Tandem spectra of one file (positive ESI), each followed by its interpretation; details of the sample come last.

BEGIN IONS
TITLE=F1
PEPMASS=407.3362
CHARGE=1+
81.0703 4
85.0650 3
85.1013 15 C6H13+
89.0598 100
97.1010 6 C7H13+
112.8991 4
133.0858 52
151.0967 7 C6H15O4+
177.1120 8
239.1485 17 C10H23O6+ (C12H24 lost)
313.0663 4
340.0190 4
344.7654 4
407.3333 12 precursor
END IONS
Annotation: Formula C22H46O6, ion [M+H]+. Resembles Laureth-5 (CCCCCCCCCCCCOCCOCCOCCOCCOCCO) but not peak for peak; possibly an isomer. Chain, branch and double-bond positions are not determined. It comes off at 647 s.

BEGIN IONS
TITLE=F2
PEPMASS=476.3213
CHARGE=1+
83.0494 4 C5H7O+
101.0599 6 C5H9O2+
111.0440 27 C6H7O2+
115.0756 6 C6H11O2+
129.0544 9 C6H9O3+
143.0704 6 C7H11O3+
147.0650 4
169.0858 4
187.0967 5 C9H15O4+
201.1120 100 C10H17O4+
299.2218 46 C17H31O4+ (C7H15NO4 lost)
END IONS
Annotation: Composition C24H46NO8+; not identified further. Estimated probability 0.99. It comes off at 649 s.

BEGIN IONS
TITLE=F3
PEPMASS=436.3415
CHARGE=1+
95.0855 3
153.0910 100 C9H13O2+
175.1481 7 C13H19+
193.1585 5 C13H21O+
209.1536 53 C13H21O2+
228.1958 18 C13H26NO2+
END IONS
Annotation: Tentative composition C26H46NO4+. Estimated probability 0.77. It comes off at 654 s.

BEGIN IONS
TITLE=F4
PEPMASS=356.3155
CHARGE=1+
81.0700 15 C6H9+
83.0857 14 C6H11+
95.0855 35 C7H11+
97.1012 16 C7H13+
109.1011 33 C8H13+
127.1117 44 C8H15O+
175.1481 44 C13H19+ (C8H23NO3 lost)
177.1639 18 C13H21+ (C8H21NO3 lost)
193.1587 29 C13H21O+ (C8H21NO2 lost)
195.1745 16 C13H23O+ (C8H19NO2 lost)
211.1691 18 C13H23O2+ (C8H19NO lost)
212.2009 100 C13H26NO+ (C8H16O2 lost)
228.1958 81 C13H26NO2+ (C8H16O lost)
356.3164 19 precursor
END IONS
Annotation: Composition C21H42NO3+; not identified further. Estimated probability 0.94. It comes off at 654 s.

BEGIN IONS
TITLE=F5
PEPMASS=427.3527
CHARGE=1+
84.0446 3
97.0759 5 C5H9N2+
101.0710 27 C4H9N2O+
115.0866 25 C5H11N2O+
143.0815 30 C6H11N2O2+
144.0656 42 C6H10NO3+
158.0814 6 C7H12NO3+
161.0921 100 C6H13N2O3+
175.1080 7 C7H15N2O3+
250.1355 4
349.3222 6 C22H41N2O+ (C2H6O3 lost)
367.3321 22 C22H43N2O2+ (C2H4O2 lost)
427.3534 4 precursor
END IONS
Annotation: Likely formula C24H46N2O4 ([M+H]+, ion C24H47N2O4+). Estimated probability 0.97. It comes off at 658 s.

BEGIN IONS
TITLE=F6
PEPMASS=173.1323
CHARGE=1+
79.0544 4 C6H7+ (C7H10 lost)
91.0543 8 C7H7+ (C6H10 lost)
100.0631 7
100.1121 20
105.0701 4 C8H9+ (C5H8 lost)
114.0661 5
117.0699 7 C9H9+ (C4H8 lost)
128.1433 12
130.1595 4
131.0690 8
131.0855 59 C10H11+ (C3H6 lost)
145.1013 14 C11H13+ (C2H4 lost)
149.9082 3
173.1325 100 precursor
END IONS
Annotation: Composition C13H17+; not identified further. Estimated probability 0.98. It comes off at 672 s.

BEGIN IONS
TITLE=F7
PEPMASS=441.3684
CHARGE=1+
97.0762 6 C5H9N2+
101.0710 30 C4H9N2O+
115.0866 18 C5H11N2O+
143.0816 11 C6H11N2O2+
157.0973 35 C7H13N2O2+
158.0812 76 C7H12NO3+
175.1077 100 C7H15N2O3+
349.3218 9 C22H41N2O+ (C3H8O3 lost)
367.3320 29 C22H43N2O2+ (C3H6O2 lost)
381.3461 7
382.3319 6 C23H44NO3+ (C2H5NO lost)
441.3691 8 precursor
END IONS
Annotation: Likely formula C25H48N2O4 ([M+H]+, ion C25H49N2O4+). Estimated probability 0.98. It comes off at 674 s.

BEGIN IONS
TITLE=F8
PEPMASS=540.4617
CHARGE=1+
76.0395 100 C2H6NO2+
81.0700 13 C6H9+
83.0857 13 C6H11+
95.0855 14 C7H11+
109.1010 19 C8H13+
121.1012 17 C9H13+
123.1165 13 C9H15+
135.1169 17 C10H15+
149.1323 20 C11H17+
205.1954 12 C15H25+
223.2052 15 C15H27O+
298.2379 99 C17H32NO3+
312.2532 11 C18H34NO3+
316.2478 28 C17H34NO4+
END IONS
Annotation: Composition C32H62NO5+; not identified further. Estimated probability 1.00. It comes off at 688 s.

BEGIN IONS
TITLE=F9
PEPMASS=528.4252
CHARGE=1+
97.1012 8 C7H13+
107.0855 18 C8H11+
124.1120 8 C8H14N+
125.0959 15 C8H13O+
135.0802 13 C9H11O+
142.1228 7 C8H16NO+
152.1068 13 C9H14NO+
153.0907 11 C9H13O2+
170.1176 100 C9H16NO2+
189.1122 5 C9H17O4+
227.1278 6 C12H19O4+
244.1541 12 C12H22NO4+
341.3060 15 C21H41O3+ (C9H17NO3 lost)
510.4148 43 C30H56NO5+ (H2O lost)
END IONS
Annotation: Likely formula C30H57NO6 ([M+H]+, ion C30H58NO6+). Likely class: Glycerolipids. Estimated probability 1.00. It comes off at 694 s.
Candidates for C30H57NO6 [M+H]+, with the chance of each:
7% CCCCCCCCCCCCCCCCCC(=O)OC(CO)COC(=O)CCCCCCCC(N)=O (in silico)
4% CCCCCCCCCCCCCCCCCC(=O)OCC(CO)OC(=O)CCCCCCCC(N)=O (in silico)
89% other

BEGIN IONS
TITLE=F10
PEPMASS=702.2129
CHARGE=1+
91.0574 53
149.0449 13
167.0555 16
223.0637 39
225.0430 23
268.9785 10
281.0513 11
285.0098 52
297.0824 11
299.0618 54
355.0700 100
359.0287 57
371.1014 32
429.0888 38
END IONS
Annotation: No annotation. It comes off at 715 s.

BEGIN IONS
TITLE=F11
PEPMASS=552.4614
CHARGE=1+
83.0862 5 C6H11+
90.0550 100 C3H8NO2+
95.0852 5 C7H11+
97.1011 6 C7H13+
121.1009 7 C9H13+
135.1173 8 C10H15+
168.8358 4
237.2210 13 C16H29O+
314.1357 4
314.2099 6
314.2622 8
314.2953 9
326.2698 45 C19H36NO3+
344.2800 10 C19H38NO4+
END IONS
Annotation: Likely formula C33H61NO5 ([M+H]+, ion C33H62NO5+). Estimated probability 0.94. It comes off at 717 s.
Candidates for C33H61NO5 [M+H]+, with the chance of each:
10% COC(=O)CNC(=O)CC(CCCCCCCCCCC(C)C)OC(=O)CCC=CCCCCCCC(C)C (in silico)
3% COC(=O)CNC(=O)CC(CCCCCCCCCC(C)C)OC(=O)CCC=CCCCCCCCC(C)C (in silico)
87% other

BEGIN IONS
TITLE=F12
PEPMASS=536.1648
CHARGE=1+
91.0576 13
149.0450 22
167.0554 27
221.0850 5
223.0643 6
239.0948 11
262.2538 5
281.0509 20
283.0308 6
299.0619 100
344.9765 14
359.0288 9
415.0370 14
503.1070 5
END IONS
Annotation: Not annotated. It comes off at 718 s.

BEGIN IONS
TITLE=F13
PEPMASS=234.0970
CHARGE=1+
116.0708 6 C5H10NO2+ (C4H6O4 lost)
169.8723 4
187.8829 21
188.0918 100 C8H14NO4+ (CH2O2 lost)
210.8990 19
234.0973 50 precursor
END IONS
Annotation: Likely formula C9H15NO6 ([M+H]+, ion C9H16NO6+). Estimated probability 0.96. It comes off at 726 s.
Candidates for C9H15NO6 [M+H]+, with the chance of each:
21% 2-[bis(1-carboxyethyl)amino]propanoic acid, CC(C(=O)O)N(C(C)C(=O)O)C(C)C(=O)O
8% 2-[[(1S)-1-carboxyethyl]amino]hexanedioic acid, CC(NC(CCCC(=O)O)C(=O)O)C(=O)O
71% other

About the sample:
Source given for the study: Ocean Environmental Samples
MS platform: Q Exactive
Method: Q Exactive LC-MS
Project: 220420 PlumesBlooms EnvMetabOrbi
Tags: Ocean
